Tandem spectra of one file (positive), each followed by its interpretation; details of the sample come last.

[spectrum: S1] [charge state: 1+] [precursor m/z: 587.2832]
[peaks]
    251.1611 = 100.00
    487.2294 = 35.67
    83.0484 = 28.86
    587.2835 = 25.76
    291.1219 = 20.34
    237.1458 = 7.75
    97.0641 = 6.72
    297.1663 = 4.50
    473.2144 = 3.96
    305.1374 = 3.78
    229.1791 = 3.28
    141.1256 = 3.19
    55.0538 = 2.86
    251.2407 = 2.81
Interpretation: Likely formula C30H44O10 ([M+Na]+, ion C30H44NaO10+). Likely class: Benzodioxoles. Confidence 0.98. tR 4.8 min.
Assigned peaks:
  587.2835 = C30H44NaO10+ precursor
  297.1663 = C14H26NaO5+
  291.1219 = C16H19O5+
  251.1611 = C13H24NaO3+
  237.1458 = C12H22NaO3+
  97.0641 = C6H9O+
  83.0484 = C5H7O+

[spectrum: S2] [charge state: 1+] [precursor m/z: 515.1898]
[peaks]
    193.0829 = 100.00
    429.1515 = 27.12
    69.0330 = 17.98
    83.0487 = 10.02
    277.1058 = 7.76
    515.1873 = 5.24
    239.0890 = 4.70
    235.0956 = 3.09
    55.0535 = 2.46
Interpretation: Likely formula C25H32O10 ([M+Na]+, ion C25H32NaO10+). Confidence 0.96. tR 3.0 min.
Assigned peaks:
  515.1873 = C25H32NaO10+ precursor
  277.1058 = C15H17O5+
  239.0890 = C10H16NaO5+
  193.0829 = C9H14NaO3+
  83.0487 = C5H7O+
  69.0330 = C4H5O+

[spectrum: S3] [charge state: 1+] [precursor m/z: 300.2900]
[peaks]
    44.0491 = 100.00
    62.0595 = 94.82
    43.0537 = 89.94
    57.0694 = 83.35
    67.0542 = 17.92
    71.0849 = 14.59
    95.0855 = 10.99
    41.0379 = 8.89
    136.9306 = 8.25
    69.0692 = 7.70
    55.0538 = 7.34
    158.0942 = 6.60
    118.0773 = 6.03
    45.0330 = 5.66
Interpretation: [M+H]+, C18H37NO2, CCCCCCCCCCCCCCCC(=O)NCCO, Palmitoylethanolamide [level 2] Branching and double-bond position are not determined by this spectrum. tR 3.8 min.
Assigned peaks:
  95.0855 = C7H11+
  71.0849 = C5H11+
  69.0692 = C5H9+
  67.0542 = C5H7+
  62.0595 = C2H8NO+
  57.0694 = C4H9+
  55.0538 = C4H7+
  45.0330 = C2H5O+
  44.0491 = C2H6N+
  43.0537 = C3H7+
  41.0379 = C3H5+

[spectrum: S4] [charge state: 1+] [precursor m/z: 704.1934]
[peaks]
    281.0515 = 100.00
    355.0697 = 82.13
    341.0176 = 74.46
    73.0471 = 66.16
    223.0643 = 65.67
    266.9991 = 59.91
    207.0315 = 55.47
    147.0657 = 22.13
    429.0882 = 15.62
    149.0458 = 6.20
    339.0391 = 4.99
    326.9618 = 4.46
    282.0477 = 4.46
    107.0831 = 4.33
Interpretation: No confident match or formula. tR 5.6 min.

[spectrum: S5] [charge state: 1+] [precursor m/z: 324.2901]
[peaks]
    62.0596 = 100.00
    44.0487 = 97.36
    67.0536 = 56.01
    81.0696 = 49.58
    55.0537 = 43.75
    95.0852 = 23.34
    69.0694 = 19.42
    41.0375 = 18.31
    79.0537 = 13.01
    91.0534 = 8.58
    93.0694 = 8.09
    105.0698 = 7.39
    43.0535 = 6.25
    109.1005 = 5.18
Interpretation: Level 3: NAE 18:2 | C20H37NO2 | [M+H]+. The chain is known only by its carbons and double bonds. tR 3.5 min.
Assigned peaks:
  109.1005 = C8H13+
  105.0698 = C8H9+
  95.0852 = C7H11+
  93.0694 = C7H9+
  91.0534 = C7H7+
  81.0696 = C6H9+
  79.0537 = C6H7+
  69.0694 = C5H9+
  67.0536 = C5H7+
  62.0596 = C2H8NO+
  55.0537 = C4H7+
  44.0487 = C2H6N+
  43.0535 = C3H7+
  41.0375 = C3H5+

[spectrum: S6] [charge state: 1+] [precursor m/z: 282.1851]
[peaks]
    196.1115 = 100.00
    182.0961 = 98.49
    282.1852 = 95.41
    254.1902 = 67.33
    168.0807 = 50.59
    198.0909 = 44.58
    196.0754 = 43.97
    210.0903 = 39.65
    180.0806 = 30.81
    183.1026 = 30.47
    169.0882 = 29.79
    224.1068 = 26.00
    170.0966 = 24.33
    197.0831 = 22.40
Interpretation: Likely formula C19H23NO ([M+H]+, ion C19H24NO+). Confidence 0.85. tR 2.7 min.
Assigned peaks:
  282.1852 = C19H24NO+ precursor
  254.1902 = C18H24N+ (loss of CO)
  224.1068 = C15H14NO+ (loss of C4H10)
  210.0903 = C14H12NO+ (loss of C5H12)
  198.0909 = C13H12NO+ (loss of C6H12)
  197.0831 = C13H11NO+•
  196.1115 = C14H14N+ (loss of C5H10O)
  196.0754 = C13H10NO+ (loss of C6H14)
  182.0961 = C13H12N+
  180.0806 = C13H10N+
  170.0966 = C12H12N+
  169.0882 = C12H11N+•
  168.0807 = C12H10N+

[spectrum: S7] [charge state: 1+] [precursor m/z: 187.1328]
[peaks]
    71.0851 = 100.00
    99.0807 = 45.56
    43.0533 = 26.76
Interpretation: Composition C10H19O3+; not identified further. May be an in-source fragment. Confidence 0.97. tR 3.8 min.
Assigned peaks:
  99.0807 = C6H11O+ (loss of C4H8O2)
  71.0851 = C5H11+
  43.0533 = C3H7+

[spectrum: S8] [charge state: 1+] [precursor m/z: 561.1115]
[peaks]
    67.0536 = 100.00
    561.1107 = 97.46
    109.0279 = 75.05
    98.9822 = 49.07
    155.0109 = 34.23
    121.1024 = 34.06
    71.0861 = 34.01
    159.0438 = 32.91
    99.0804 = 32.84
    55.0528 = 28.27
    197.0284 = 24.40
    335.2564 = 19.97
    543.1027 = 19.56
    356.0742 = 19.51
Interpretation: Formula C19H19F3N8O7S ([M+H]+), rings plus double bonds: 13. No structure assigned. tR 3.9 min.
Assigned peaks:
  561.1107 = C19H20F3N8O7S+ precursor
  543.1027 = C19H18F3N8O6S+ (loss of H2O)
  121.1024 = C6H14FO+
  109.0279 = C6H5O2+
  99.0804 = C6H11O+
  71.0861 = C5H11+
  67.0536 = C5H7+

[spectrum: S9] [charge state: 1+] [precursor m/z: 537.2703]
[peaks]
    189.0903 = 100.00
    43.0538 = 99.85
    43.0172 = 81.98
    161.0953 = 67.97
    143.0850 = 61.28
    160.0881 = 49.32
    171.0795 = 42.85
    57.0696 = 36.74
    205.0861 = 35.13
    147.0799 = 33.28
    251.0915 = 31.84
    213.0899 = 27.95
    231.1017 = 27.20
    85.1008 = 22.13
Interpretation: Composition C28H41O10+; not identified further. Confidence 0.93. tR 3.9 min.
Assigned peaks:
  251.0915 = C13H15O5+
  231.1017 = C14H15O3+
  213.0899 = C14H13O2+
  205.0861 = C12H13O3+
  189.0903 = C12H13O2+
  171.0795 = C12H11O+
  161.0953 = C11H13O+
  160.0881 = C11H12O+•
  147.0799 = C10H11O+
  143.0850 = C11H11+
  85.1008 = C6H13+
  57.0696 = C4H9+
  43.0538 = C3H7+
  43.0172 = C2H3O+

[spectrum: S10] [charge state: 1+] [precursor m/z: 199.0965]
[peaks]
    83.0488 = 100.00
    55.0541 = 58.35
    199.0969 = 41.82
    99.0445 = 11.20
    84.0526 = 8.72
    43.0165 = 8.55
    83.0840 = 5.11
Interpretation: Composition C10H15O4+; not identified further. Confidence 0.99. tR 3.3 min.
Ranked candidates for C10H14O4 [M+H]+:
  13% 2-methylbut-2-enoyl 2-methylbut-2-eneperoxoate, CC=C(C)C(=O)OOC(=O)C(C)=CC
  9% (3-methoxy-2-methyl-3-oxoprop-1-enyl) 2-methylbut-2-enoate, CC=C(C)C(=O)OC=C(C)C(=O)OC
  78% other
Assigned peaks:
  199.0969 = C10H15O4+ precursor
  99.0445 = C5H7O2+
  83.0488 = C5H7O+
  55.0541 = C4H7+

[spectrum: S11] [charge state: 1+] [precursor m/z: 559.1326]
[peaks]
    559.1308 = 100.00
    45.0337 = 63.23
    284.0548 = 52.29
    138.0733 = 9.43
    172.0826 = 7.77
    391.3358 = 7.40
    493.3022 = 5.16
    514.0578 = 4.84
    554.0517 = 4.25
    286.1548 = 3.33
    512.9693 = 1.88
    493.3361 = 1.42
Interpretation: No annotation. tR 5.4 min.

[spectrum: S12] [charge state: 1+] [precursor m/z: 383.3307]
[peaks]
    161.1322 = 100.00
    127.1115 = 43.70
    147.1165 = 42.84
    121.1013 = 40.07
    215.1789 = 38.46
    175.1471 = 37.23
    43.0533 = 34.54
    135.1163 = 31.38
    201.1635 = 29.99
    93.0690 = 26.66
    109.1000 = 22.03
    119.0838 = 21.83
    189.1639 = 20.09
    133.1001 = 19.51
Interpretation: Composition C27H43O+; not identified further. Confidence 1.00. tR 5.0 min.
Assigned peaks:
  215.1789 = C16H23+
  201.1635 = C15H21+
  189.1639 = C14H21+
  175.1471 = C13H19+
  161.1322 = C12H17+
  147.1165 = C11H15+
  135.1163 = C10H15+
  133.1001 = C10H13+
  127.1115 = C8H15O+
  121.1013 = C9H13+
  109.1000 = C8H13+
  93.0690 = C7H9+
  43.0533 = C3H7+

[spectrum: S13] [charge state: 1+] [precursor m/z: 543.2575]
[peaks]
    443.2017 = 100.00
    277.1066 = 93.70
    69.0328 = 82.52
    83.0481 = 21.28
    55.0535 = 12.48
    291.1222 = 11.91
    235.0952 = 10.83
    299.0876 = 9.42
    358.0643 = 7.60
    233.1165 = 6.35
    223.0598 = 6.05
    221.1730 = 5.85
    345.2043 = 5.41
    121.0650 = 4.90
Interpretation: Likely formula C28H40O9 ([M+Na]+, ion C28H40NaO9+). Confidence 0.96. tR 5.1 min.
Assigned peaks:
  443.2017 = C23H32NaO7+
  299.0876 = C15H16NaO5+
  291.1222 = C16H19O5+
  277.1066 = C15H17O5+
  235.0952 = C13H15O4+
  233.1165 = C14H17O3+
  223.0598 = C11H11O5+
  121.0650 = C8H9O+
  83.0481 = C5H7O+
  69.0328 = C4H5O+
  55.0535 = C4H7+

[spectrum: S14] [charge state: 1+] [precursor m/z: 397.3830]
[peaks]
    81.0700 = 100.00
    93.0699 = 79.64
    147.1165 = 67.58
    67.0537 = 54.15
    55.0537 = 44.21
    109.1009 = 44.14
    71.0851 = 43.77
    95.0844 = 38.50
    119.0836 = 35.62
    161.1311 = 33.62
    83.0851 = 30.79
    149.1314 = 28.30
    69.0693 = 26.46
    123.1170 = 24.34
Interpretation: Composition C29H49+; not identified further. Confidence 0.92. tR 5.9 min.
Assigned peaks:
  161.1311 = C12H17+
  149.1314 = C11H17+
  147.1165 = C11H15+
  123.1170 = C9H15+
  109.1009 = C8H13+
  95.0844 = C7H11+
  93.0699 = C7H9+
  83.0851 = C6H11+
  81.0700 = C6H9+
  71.0851 = C5H11+
  69.0693 = C5H9+
  67.0537 = C5H7+
  55.0537 = C4H7+

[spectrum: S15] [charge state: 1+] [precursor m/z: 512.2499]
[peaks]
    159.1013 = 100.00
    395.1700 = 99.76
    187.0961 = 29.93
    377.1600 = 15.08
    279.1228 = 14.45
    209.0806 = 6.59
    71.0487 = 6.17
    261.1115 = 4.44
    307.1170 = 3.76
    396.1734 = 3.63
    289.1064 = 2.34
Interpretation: Likely formula C25H34O10 ([M+NH4]+, ion C25H38NO10+). Confidence 0.96. tR 3.1 min.
Ranked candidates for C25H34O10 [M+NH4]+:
  14% CC=C(C)C(=O)OC(c1cc(OC)c2c(c1)OCO2)C(C)OC(=O)C(C)(O)C(C)OC(=O)CCC
  86% other
Assigned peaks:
  395.1700 = C20H27O8+
  377.1600 = C20H25O7+
  279.1228 = C15H19O5+
  261.1115 = C15H17O4+
  209.0806 = C11H13O4+
  187.0961 = C9H15O4+
  159.1013 = C8H15O3+
  71.0487 = C4H7O+

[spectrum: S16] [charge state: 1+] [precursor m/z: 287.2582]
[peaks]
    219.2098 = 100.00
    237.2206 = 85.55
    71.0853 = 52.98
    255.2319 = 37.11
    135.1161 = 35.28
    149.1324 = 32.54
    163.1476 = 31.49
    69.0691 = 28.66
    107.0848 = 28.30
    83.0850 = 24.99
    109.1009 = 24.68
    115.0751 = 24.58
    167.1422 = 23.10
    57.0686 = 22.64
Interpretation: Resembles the [M+H]+ spectrum of 16-hydroxypalmitic acid (O=C(O)CCCCCCCCCCCCCCCO, m/z 273.2424); the precursor differs by +CH2. Formula C17H34O3, [M+H]+. Likely change: one more CH2 (methylated form or homolog). tR 3.9 min.
Assigned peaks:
  255.2319 = C16H31O2+ (loss of CH4O)
  237.2206 = C16H29O+ (loss of CH6O2)
  219.2098 = C16H27+ (loss of CH8O3)
  149.1324 = C11H17+
  135.1161 = C10H15+
  115.0751 = C6H11O2+
  109.1009 = C8H13+
  107.0848 = C8H11+
  83.0850 = C6H11+
  71.0853 = C5H11+
  69.0691 = C5H9+

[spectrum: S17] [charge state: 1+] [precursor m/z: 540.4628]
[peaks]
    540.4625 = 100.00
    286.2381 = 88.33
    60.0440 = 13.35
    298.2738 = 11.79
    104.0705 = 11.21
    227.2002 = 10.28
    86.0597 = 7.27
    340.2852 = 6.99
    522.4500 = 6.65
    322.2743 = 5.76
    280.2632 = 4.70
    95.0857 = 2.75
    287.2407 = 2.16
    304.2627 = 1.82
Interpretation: Tentative composition C32H62NO5+. Confidence 0.77. tR 5.9 min.
Assigned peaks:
  540.4625 = C32H62NO5+ precursor
  522.4500 = C32H60NO4+ (loss of H2O)
  340.2852 = C20H38NO3+
  322.2743 = C20H36NO2+
  298.2738 = C18H36NO2+
  286.2381 = C16H32NO3+
  280.2632 = C18H34NO+
  227.2002 = C14H27O2+
  104.0705 = C4H10NO2+
  86.0597 = C4H8NO+
  60.0440 = C2H6NO+

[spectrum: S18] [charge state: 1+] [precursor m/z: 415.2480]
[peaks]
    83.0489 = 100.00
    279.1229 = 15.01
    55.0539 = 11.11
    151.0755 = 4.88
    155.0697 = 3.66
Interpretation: Composition C25H35O5+; not identified further. Confidence 0.98. tR 4.7 min.
Assigned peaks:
  279.1229 = C15H19O5+
  151.0755 = C9H11O2+
  83.0489 = C5H7O+
  55.0539 = C4H7+

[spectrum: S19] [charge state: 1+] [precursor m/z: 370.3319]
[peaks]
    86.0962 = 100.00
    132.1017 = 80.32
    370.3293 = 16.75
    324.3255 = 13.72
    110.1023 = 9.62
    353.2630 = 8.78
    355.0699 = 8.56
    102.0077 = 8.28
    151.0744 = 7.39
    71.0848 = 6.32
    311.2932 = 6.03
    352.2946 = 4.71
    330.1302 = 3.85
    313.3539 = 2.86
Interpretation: Likely formula C22H43NO3 ([M+H]+, ion C22H44NO3+). Confidence 0.95. tR 5.0 min.
Ranked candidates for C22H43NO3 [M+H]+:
  39% Leu-C16:0, CCCCCCCCCCCCCCCC(=O)NC(CC(C)C)C(=O)O
  15% N-Palmitoyl isoleucine, CCCCCCCCCCCCCCCC(=O)NC(C(=O)O)C(C)CC
  46% other
Assigned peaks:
  370.3293 = C22H44NO3+ precursor
  324.3255 = C21H42NO+ (loss of CH2O2)
  311.2932 = C20H39O2+ (loss of C2H5NO)
  151.0744 = C9H11O2+
  132.1017 = C6H14NO2+
  86.0962 = C5H12N+
  71.0848 = C5H11+

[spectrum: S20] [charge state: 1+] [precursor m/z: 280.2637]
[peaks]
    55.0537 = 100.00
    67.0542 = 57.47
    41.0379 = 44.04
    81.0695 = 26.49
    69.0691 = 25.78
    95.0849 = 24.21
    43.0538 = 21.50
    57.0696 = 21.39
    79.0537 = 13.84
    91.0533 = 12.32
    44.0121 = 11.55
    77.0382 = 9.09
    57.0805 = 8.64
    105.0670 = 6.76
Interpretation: Composition C18H34NO+; not identified further. Confidence 1.00. tR 3.9 min.
Assigned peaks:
  95.0849 = C7H11+
  91.0533 = C7H7+
  81.0695 = C6H9+
  79.0537 = C6H7+
  77.0382 = C6H5+
  69.0691 = C5H9+
  67.0542 = C5H7+
  57.0696 = C4H9+
  55.0537 = C4H7+
  44.0121 = CH2NO+
  43.0538 = C3H7+
  41.0379 = C3H5+

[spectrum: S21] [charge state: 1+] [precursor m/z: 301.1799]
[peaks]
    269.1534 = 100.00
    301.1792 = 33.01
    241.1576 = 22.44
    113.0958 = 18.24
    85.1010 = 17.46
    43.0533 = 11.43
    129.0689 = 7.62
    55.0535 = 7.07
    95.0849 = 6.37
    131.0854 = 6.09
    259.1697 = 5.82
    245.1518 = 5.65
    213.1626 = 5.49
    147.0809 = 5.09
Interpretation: Composition C19H25O3+; not identified further. Confidence 0.99. tR 2.7 min.
Assigned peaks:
  301.1792 = C19H25O3+ precursor
  269.1534 = C18H21O2+ (loss of CH4O)
  259.1697 = C17H23O2+ (loss of C2H2O)
  245.1518 = C16H21O2+ (loss of C3H4O)
  241.1576 = C17H21O+ (loss of C2H4O2)
  213.1626 = C16H21+ (loss of C3H4O3)
  147.0809 = C10H11O+
  131.0854 = C10H11+
  129.0689 = C10H9+
  113.0958 = C7H13O+
  95.0849 = C7H11+
  85.1010 = C6H13+
  55.0535 = C4H7+
  43.0533 = C3H7+

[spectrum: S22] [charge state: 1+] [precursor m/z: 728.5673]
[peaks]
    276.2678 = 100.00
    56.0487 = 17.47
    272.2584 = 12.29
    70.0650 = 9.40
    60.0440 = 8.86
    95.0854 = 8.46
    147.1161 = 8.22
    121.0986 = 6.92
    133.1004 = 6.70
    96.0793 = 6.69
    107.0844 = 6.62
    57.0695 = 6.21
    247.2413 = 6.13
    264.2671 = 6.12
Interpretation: [M+H]+ of HexCer 35:2;O3, C41H77NO9. Confidence 0.90. tR 6.4 min.
Assigned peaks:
  276.2678 = C19H34N+
  272.2584 = C16H34NO2+
  264.2671 = C18H34N+
  247.2413 = C18H31+
  147.1161 = C11H15+
  133.1004 = C10H13+
  107.0844 = C8H11+
  95.0854 = C7H11+
  70.0650 = C4H8N+
  60.0440 = C2H6NO+
  57.0695 = C4H9+
  56.0487 = C3H6N+

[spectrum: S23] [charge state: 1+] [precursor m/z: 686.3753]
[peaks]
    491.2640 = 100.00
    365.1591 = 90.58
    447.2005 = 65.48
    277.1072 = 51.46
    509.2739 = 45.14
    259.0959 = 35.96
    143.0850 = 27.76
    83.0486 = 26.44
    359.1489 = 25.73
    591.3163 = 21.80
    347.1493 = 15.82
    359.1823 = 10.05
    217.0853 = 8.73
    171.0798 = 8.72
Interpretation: Likely formula C34H52O13 ([M+NH4]+, ion C34H56NO13+). Confidence 0.94. tR 4.0 min.
Ranked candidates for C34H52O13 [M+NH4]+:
  29% CC=C(C)C(=O)OC1C(C)=C2C(C1OC(=O)CCCCCCC)C(C)(OC(C)=O)CC(OC(=O)CCC)C(O)(C(C)(O)C(=O)O)C2O
  71% other
Assigned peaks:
  591.3163 = C32H47O10+ (loss of C2H9NO3)
  509.2739 = C27H41O9+
  491.2640 = C27H39O8+
  365.1591 = C19H25O7+
  359.1489 = C20H23O6+
  347.1493 = C19H23O6+
  277.1072 = C15H17O5+
  259.0959 = C15H15O4+
  217.0853 = C13H13O3+
  171.0798 = C12H11O+
  143.0850 = C11H11+
  83.0486 = C5H7O+

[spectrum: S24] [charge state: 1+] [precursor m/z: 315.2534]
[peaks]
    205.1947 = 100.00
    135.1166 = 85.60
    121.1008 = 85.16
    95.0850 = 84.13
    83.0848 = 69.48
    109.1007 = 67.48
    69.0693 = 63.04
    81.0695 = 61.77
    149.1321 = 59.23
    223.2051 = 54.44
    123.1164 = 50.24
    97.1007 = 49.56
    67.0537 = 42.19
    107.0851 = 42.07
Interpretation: Likely formula C18H34O4 ([M+H]+, ion C18H35O4+). Likely class: Glycerolipids. Confidence 0.96. tR 4.9 min.
Assigned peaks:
  223.2051 = C15H27O+ (loss of C3H8O3)
  205.1947 = C15H25+
  149.1321 = C11H17+
  135.1166 = C10H15+
  123.1164 = C9H15+
  121.1008 = C9H13+
  109.1007 = C8H13+
  107.0851 = C8H11+
  97.1007 = C7H13+
  95.0850 = C7H11+
  83.0848 = C6H11+
  81.0695 = C6H9+
  69.0693 = C5H9+
  67.0537 = C5H7+

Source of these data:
Organism: Thapsia garganica
Preparation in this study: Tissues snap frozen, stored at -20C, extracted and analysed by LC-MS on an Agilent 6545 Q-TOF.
Title: Thapsia Chemical Defense
